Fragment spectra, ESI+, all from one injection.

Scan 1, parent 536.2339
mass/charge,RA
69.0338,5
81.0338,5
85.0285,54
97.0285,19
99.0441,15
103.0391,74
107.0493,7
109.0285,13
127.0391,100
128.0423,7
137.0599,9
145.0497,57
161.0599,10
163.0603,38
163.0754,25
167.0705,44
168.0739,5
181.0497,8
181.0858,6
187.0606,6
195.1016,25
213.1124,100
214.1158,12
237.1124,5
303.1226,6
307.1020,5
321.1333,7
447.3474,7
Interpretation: C23H38NO13+; most likely C23H34O13 as [M+NH4]+. No structure assigned. (p = 0.93). Observed at 112 s.
Annotated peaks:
- 69.0338 = C4H5O+
- 81.0338 = C5H5O+
- 85.0285 = C4H5O2+
- 97.0285 = C5H5O2+
- 99.0441 = C5H7O2+
- 103.0391 = C4H7O3+
- 107.0493 = C7H7O+
- 109.0285 = C6H5O2+
- 127.0391 = C6H7O3+
- 137.0599 = C8H9O2+
- 145.0497 = C6H9O4+
- 161.0599 = C10H9O2+
- 163.0603 = C6H11O5+
- 163.0754 = C10H11O2+
- 167.0705 = C9H11O3+
- 181.0497 = C9H9O4+
- 181.0858 = C10H13O3+
- 187.0606 = C8H11O5+
- 195.1016 = C11H15O3+
- 213.1124 = C11H17O4+
- 237.1124 = C13H17O4+
- 307.1020 = C12H19O9+

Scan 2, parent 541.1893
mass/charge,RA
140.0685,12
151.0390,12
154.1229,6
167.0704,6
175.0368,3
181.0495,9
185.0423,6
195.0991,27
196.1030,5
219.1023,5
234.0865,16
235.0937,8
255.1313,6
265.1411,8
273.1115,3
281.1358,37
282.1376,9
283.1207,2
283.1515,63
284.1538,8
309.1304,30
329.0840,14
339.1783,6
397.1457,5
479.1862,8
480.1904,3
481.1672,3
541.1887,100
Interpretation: C23H34NaO13+; most likely C23H34O13 as [M+Na]+. No structure assigned. (p = 0.97). Observed at 112 s.
Annotated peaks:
- 151.0390 = C8H7O3+
- 167.0704 = C9H11O3+
- 175.0368 = C8H8NaO3+
- 181.0495 = C9H9O4+
- 185.0423 = C6H10NaO5+
- 195.0991 = C9H16NaO3+
- 219.1023 = C13H15O3+
- 234.0865 = C11H15NaO4+•
- 235.0937 = C11H16NaO4+
- 265.1411 = C13H22NaO4+
- 281.1358 = C13H22NaO5+
- 283.1515 = C13H24NaO5+
- 309.1304 = C14H22NaO6+
- 329.0840 = C12H18NaO9+
- 397.1457 = C17H26NaO9+
- 479.1862 = C22H32NaO10+
- 481.1672 = C21H30NaO11+
- 541.1887 = precursor
Ranked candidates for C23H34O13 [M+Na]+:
- COc1cc(CCCO)cc(OC)c1OC1OC(COC(=O)CC(C)(O)CC(=O)O)C(O)C(O)C1O (in silico) (11%)
- not listed (89%)

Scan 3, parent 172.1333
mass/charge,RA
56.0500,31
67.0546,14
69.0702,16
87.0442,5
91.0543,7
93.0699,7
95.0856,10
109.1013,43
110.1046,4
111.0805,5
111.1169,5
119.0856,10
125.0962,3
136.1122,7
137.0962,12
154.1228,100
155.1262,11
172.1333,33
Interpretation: Ion formula C9H18NO2+; adduct and structure open. (p = 1.00). Observed at 113 s.
Annotated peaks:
- 56.0500 = C3H6N+
- 67.0546 = C5H7+
- 69.0702 = C5H9+
- 87.0442 = C4H7O2+
- 91.0543 = C7H7+
- 93.0699 = C7H9+
- 95.0856 = C7H11+
- 109.1013 = C8H13+
- 111.0805 = C7H11O+
- 111.1169 = C8H15+
- 119.0856 = C9H11+
- 136.1122 = C9H14N+
- 137.0962 = C9H13O+
- 154.1228 = C9H16NO+
- 172.1333 = precursor

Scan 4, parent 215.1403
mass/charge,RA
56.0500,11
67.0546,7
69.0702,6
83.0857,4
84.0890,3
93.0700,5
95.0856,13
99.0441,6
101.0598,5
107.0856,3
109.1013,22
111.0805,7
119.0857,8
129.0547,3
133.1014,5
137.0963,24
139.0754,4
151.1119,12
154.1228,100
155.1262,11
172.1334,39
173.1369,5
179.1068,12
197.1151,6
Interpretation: C10H19N2O3+; most likely C10H18N2O3 as [M+H]+. No structure assigned. (p = 0.91). Observed at 114 s.
Annotated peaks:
- 56.0500 = C3H6N+
- 67.0546 = C5H7+
- 69.0702 = C5H9+
- 93.0700 = C7H9+
- 95.0856 = C7H11+
- 99.0441 = C5H7O2+
- 101.0598 = C5H9O2+
- 109.1013 = C8H13+
- 111.0805 = C7H11O+
- 119.0857 = C9H11+
- 137.0963 = C9H13O+
- 154.1228 = C9H16NO+
- 172.1334 = C9H18NO2+
Ranked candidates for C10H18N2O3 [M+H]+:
- Dethiobiotin, CC1NC(=O)NC1CCCCCC(=O)O (38%)
- 2-[1-[(carbamoylamino)methyl]cyclohexyl]acetic acid, NC(=O)NCC1(CC(=O)O)CCCCC1 (4%)
- not listed (58%)

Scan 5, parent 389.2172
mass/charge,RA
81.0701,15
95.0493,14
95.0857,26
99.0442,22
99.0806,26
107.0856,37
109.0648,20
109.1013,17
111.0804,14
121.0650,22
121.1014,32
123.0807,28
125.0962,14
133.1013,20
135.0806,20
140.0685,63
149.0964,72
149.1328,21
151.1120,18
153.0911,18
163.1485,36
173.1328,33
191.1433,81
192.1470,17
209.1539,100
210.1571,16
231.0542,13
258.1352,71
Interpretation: C19H33O8+; most likely C19H32O8 as [M+H]+. No structure assigned. (p = 0.94). Observed at 115 s.
Annotated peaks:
- 81.0701 = C6H9+
- 95.0493 = C6H7O+
- 95.0857 = C7H11+
- 99.0442 = C5H7O2+
- 99.0806 = C6H11O+
- 107.0856 = C8H11+
- 109.0648 = C7H9O+
- 109.1013 = C8H13+
- 111.0804 = C7H11O+
- 121.0650 = C8H9O+
- 133.1013 = C10H13+
- 149.0964 = C10H13O+
- 149.1328 = C11H17+
- 151.1120 = C10H15O+
- 153.0911 = C9H13O2+
- 163.1485 = C12H19+
- 173.1328 = C13H17+
- 191.1433 = C13H19O+
- 209.1539 = C13H21O2+

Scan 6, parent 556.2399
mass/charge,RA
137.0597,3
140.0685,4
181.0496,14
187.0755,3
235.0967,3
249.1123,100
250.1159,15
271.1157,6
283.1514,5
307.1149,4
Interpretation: C26H38NO12+; most likely C26H34O12 as [M+NH4]+. No structure assigned. (p = 0.92). Observed at 115 s.
Annotated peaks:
- 181.0496 = C9H9O4+
- 249.1123 = C14H17O4+

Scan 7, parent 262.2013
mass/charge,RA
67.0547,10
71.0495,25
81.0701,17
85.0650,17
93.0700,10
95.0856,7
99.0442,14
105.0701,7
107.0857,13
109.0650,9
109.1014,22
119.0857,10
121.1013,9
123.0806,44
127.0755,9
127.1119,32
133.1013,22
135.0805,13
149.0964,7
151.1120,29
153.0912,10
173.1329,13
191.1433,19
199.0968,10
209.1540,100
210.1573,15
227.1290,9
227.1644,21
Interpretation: C13H28NO4+; most likely C13H24O4 as [M+NH4]+. No structure assigned. (p = 0.90). Observed at 118 s.
Annotated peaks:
- 67.0547 = C5H7+
- 71.0495 = C4H7O+
- 81.0701 = C6H9+
- 85.0650 = C5H9O+
- 93.0700 = C7H9+
- 95.0856 = C7H11+
- 99.0442 = C5H7O2+
- 105.0701 = C8H9+
- 107.0857 = C8H11+
- 109.0650 = C7H9O+
- 109.1014 = C8H13+
- 119.0857 = C9H11+
- 127.0755 = C7H11O2+
- 127.1119 = C8H15O+
- 133.1013 = C10H13+
- 149.0964 = C10H13O+
- 151.1120 = C10H15O+
- 173.1329 = C13H17+
- 191.1433 = C13H19O+
- 209.1540 = C13H21O2+
- 227.1644 = C13H23O3+

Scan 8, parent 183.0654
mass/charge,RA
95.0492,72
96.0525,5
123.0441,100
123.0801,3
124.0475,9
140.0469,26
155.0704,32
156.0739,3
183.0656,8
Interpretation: C9H11O4+; most likely C9H10O4 as [M+H]+. No structure assigned. (p = 0.97). Observed at 118 s.
Annotated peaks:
- 95.0492 = C6H7O+
- 123.0441 = C7H7O2+
- 140.0469 = C7H8O3+•
- 155.0704 = C8H11O3+
- 183.0656 = precursor
Ranked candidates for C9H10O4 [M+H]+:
- Syringaldehyde, COc1cc(C=O)cc(OC)c1O (29%)
- 5-hydroxy-2,4-dimethoxybenzaldehyde, COc1cc(OC)c(C=O)cc1O (3%)
- 4-hydroxy-2,5-dimethoxybenzaldehyde, COc1cc(C=O)c(OC)cc1O (3%)
- not listed (65%)

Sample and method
Species: Homo sapiens
Acquired on: Q Exactive
Study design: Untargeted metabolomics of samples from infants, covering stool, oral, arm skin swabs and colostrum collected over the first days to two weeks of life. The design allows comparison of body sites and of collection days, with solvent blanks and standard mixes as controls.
This injection: extract: ethanol-water (9:1); time: day 6; material: oral cavity swab; method: C18 reverse phase, positive ESI, Q Exactive
MassIVE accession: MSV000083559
